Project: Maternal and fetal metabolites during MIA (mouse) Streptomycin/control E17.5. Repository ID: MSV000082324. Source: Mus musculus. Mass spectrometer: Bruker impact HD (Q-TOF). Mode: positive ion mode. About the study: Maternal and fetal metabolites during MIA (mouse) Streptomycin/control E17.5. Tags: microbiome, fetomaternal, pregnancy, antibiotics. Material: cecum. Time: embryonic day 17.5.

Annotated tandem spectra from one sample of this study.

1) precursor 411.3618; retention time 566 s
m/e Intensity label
411.363 100 precursor
203.179 17 C15H23+
217.194 15 C16H25+
191.180 13 C14H23+
109.102 12 C8H13+
189.163 11 C14H21+
393.353 10 C29H45+ (H2O lost)
177.164 10 C13H21+
133.101 8 C10H13+
175.148 8 C13H19+
Result: Composition C29H47O+; not identified further. Confidence 1.00.

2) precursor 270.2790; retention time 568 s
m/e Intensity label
270.279 100 precursor
228.233 33 C14H30NO+ (C3H6 lost)
229.235 4
130.123 4 C7H16NO+
227.252 3
98.102 3
193.087 2
261.129 2
102.089 2
161.132 2
Result: C17H36NO+; most likely C17H35NO as [M+H]+. No structure assigned. Confidence 0.94.
Ranked candidates for C17H35NO [M+H]+: N-dodecylpentanamide, CCCCCCCCCCCCNC(=O)CCCC, p=11%; N-propyltetradecanamide, CCCCCCCCCCCCCC(=O)NCCC, p=4%; N-(propan-2-yl)tetradecanamide, CCCCCCCCCCCCCC(=O)NC(C)C, p=3%; other, p=82%

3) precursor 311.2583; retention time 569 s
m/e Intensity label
279.232 100 C18H31O2+ (CH4O lost)
311.258 57 precursor
252.231 49
99.080 30 C6H11O+
280.238 30
243.209 27
270.279 18
81.071 15 C6H9+
183.139 14 C11H19O2+
95.087 13
Result: Composition C19H35O3+; not identified further. Confidence 0.93.

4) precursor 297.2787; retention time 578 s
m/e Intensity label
297.279 100 precursor
265.253 93 C18H33O+ (CH4O lost)
247.241 62 C18H31+ (CH6O2 lost)
149.132 17 C11H17+
135.117 17 C10H15+
121.101 15 C9H13+
266.255 13
97.101 13 C7H13+
248.246 12
95.086 12 C7H11+
Result: Composition C19H37O2+; not identified further. Class: Fatty Acyls. Confidence 1.00.

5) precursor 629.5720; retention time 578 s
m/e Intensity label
297.279 100 C19H37O2+
298.282 20
265.252 19 C18H33O+
247.242 11 C18H31+
315.291 4
266.257 3
121.101 3
248.245 3
163.148 2
135.115 2
Result: Composition C38H77O6+; not identified further. Class: Fatty Acyls. Confidence 0.99.

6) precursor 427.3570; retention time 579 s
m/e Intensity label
427.356 100 precursor
409.345 70 C29H45O+ (H2O lost)
215.179 31 C16H23+
201.162 25
175.150 24
177.162 22
189.164 20 C14H21+
187.148 15 C14H19+
410.350 13
119.086 12 C9H11+
Result: Composition C29H47O2+; not identified further. Confidence 1.00.

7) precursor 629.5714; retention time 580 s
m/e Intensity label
297.278 100 C19H37O2+
298.282 21
265.253 16 C18H33O+
247.242 11 C18H31+
135.117 4 C10H15+
315.289 4
266.255 4
149.133 3
121.101 2
181.159 2
Result: Composition C38H77O6+; not identified further. Confidence 0.96.

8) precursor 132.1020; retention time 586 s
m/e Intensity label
86.097 100 C5H12N+ (CH2O2 lost)
132.102 79 precursor
113.969 12
100.017 10
98.007 5
Result: C6H14NO2+; most likely C6H13NO2 as [M+H]+. No structure assigned. Confidence 0.97.
Ranked candidates for C6H13NO2 [M+H]+: Isoleucine, CCC(C)C(N)C(=O)O, p=30%; Leucine, CC(C)CC(N)C(=O)O, p=5%; other, p=65%
